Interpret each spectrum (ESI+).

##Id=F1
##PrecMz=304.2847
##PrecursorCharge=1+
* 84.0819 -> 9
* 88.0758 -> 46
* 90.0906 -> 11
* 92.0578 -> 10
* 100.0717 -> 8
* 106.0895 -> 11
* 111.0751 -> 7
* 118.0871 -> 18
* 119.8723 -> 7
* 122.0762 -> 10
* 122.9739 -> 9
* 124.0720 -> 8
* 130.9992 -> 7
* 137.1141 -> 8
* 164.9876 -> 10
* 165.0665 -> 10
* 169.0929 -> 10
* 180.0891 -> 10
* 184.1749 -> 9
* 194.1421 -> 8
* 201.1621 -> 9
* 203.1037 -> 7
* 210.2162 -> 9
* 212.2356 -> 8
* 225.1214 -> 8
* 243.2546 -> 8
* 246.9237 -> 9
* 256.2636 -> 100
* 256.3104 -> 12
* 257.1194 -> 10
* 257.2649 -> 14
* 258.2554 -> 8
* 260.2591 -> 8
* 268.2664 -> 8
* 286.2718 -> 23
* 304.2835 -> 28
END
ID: Ion formula C17H38NO3+; adduct and structure open. Observed at 363 s.
Peak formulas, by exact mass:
  304.2835: C17H38NO3+ precursor
  286.2718: C17H36NO2+ (loss of H2O)
  260.2591: C15H34NO2+ (loss of C2H4O)
  256.2636: C16H34NO+ (loss of CH4O2)
  212.2356: C14H30N+ (loss of C3H8O3)
  118.0871: C5H12NO2+
  90.0906: C4H12NO+
  88.0758: C4H10NO+
  84.0819: C5H10N+

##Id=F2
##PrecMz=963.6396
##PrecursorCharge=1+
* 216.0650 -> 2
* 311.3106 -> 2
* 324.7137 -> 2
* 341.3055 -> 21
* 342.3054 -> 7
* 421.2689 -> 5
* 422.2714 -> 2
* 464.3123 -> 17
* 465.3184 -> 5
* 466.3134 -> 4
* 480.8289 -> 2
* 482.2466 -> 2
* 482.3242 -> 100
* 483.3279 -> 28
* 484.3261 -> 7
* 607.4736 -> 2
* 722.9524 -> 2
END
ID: Ion formula C46H97N2O14P2+; adduct and structure open. Likely class: Glycerophospholipids. Observed at 446 s.

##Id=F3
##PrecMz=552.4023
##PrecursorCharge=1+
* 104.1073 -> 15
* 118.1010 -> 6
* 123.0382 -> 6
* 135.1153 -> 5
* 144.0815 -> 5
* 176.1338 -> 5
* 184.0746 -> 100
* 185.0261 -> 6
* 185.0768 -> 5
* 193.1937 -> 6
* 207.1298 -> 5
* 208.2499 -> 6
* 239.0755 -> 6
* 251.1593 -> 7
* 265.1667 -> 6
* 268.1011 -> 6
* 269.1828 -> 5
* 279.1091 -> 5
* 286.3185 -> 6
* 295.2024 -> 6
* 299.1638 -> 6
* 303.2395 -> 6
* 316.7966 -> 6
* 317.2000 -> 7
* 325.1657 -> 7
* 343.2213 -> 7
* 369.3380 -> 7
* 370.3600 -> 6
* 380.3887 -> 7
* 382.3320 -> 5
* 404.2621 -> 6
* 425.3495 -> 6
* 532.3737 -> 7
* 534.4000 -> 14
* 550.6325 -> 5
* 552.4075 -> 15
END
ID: Level 3: LPC 20:0 | C28H58NO7P | [M+H]+. The spectrum gives chain length, not branching or attachment site. Observed at 494 s.
Peak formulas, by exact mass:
  552.4075: C28H59NO7P+ precursor
  382.3320: C23H44NO3+
  380.3887: C25H50NO+
  343.2213: C15H36O6P+
  295.2024: C14H32O4P+
  193.1937: C14H25+
  144.0815: C10H10N+
  135.1153: C10H15+
  104.1073: C5H14NO+

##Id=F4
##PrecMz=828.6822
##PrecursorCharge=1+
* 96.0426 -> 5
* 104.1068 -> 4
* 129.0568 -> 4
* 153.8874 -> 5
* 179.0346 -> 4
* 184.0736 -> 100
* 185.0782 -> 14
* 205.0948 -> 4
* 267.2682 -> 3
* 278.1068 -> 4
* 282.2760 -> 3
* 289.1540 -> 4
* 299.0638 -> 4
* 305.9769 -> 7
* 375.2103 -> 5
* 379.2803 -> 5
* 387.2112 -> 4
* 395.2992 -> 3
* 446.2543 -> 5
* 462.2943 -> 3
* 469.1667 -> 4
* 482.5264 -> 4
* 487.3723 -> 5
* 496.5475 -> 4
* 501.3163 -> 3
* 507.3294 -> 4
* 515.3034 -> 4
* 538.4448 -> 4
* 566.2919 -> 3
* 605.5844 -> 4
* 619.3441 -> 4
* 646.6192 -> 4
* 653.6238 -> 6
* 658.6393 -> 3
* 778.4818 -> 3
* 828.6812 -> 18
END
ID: [M+H]+ of PC O-40:2, C48H94NO7P (rule-based lipid annotation). Only the total of carbons and double bonds is known. Observed at 500 s.
Peak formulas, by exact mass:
  828.6812: C48H95NO7P+ precursor
  653.6238: C45H81O2+
  605.5844: C40H77O3+
  482.5264: C32H68NO+
  289.1540: C14H26O4P+

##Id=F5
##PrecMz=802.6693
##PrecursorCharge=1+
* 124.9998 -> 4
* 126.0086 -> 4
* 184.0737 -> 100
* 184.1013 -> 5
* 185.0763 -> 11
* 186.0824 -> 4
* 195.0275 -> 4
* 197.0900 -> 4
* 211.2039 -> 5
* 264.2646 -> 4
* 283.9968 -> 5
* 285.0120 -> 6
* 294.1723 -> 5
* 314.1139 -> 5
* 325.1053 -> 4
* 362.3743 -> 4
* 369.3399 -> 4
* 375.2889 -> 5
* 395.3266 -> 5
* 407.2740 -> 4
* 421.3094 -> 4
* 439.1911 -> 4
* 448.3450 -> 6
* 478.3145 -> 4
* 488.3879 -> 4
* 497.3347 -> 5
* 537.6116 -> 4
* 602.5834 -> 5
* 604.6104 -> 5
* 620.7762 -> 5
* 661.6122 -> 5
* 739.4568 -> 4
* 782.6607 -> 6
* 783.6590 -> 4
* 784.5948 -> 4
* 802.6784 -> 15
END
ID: Lipid: PC O-38:1 (C46H92NO7P, [M+H]+). Observed at 517 s.
Peak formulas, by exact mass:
  661.6122: C43H81O4+
  602.5834: C40H76NO2+
  488.3879: C27H55NO4P+
  395.3266: C21H48O4P+
  375.2889: C24H39O3+
  211.2039: C14H27O+
  124.9998: C2H6O4P+

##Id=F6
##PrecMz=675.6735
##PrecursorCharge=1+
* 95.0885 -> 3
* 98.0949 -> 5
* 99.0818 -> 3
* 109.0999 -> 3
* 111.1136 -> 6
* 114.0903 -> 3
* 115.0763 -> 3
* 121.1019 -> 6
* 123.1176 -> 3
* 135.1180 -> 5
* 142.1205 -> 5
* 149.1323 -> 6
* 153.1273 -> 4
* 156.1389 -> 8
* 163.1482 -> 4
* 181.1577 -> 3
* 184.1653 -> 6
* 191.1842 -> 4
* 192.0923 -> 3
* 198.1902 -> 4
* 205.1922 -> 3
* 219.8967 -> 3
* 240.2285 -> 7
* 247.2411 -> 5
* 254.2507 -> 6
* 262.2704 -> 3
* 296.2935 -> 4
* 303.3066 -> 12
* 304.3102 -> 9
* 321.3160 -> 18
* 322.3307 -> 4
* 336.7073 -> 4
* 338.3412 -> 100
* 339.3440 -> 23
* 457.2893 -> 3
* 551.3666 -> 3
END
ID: Ion formula C44H87N2O2+; adduct and structure open. Likely class: Fatty Acyls. Observed at 598 s.
Peak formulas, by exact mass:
  338.3412: C22H44NO+
  321.3160: C22H41O+
  296.2935: C19H38NO+
  247.2411: C18H31+
  163.1482: C12H19+
  156.1389: C9H18NO+
  149.1323: C11H17+
  121.1019: C9H13+

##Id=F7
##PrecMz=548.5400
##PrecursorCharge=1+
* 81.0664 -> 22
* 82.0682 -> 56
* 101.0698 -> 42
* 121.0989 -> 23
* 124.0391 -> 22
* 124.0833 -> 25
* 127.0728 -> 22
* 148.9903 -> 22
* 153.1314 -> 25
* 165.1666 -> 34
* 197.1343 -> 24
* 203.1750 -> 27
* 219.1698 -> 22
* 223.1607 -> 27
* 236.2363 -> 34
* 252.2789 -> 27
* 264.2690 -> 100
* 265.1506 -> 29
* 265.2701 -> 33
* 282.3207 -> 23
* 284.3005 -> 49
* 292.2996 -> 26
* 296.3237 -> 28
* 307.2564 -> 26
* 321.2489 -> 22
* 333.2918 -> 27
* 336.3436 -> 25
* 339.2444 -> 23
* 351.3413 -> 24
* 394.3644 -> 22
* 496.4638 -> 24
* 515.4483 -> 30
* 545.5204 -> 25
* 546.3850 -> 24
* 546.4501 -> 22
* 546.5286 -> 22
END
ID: Fragments are those of a ceramide. Mass fits Cer 36:1;O2, C36H71NO3, as [M+H-H2O]+. Observed at 711 s.
Peak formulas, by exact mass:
  394.3644: C25H48NO2+
  292.2996: C20H38N+
  264.2690: C18H34N+
  236.2363: C16H30N+

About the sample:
Mass spectrometer: maXis
Run details: run type: medium control
Project: Bicarbonate and Pseudomonas 3D
Keywords: 3D Microbial culture
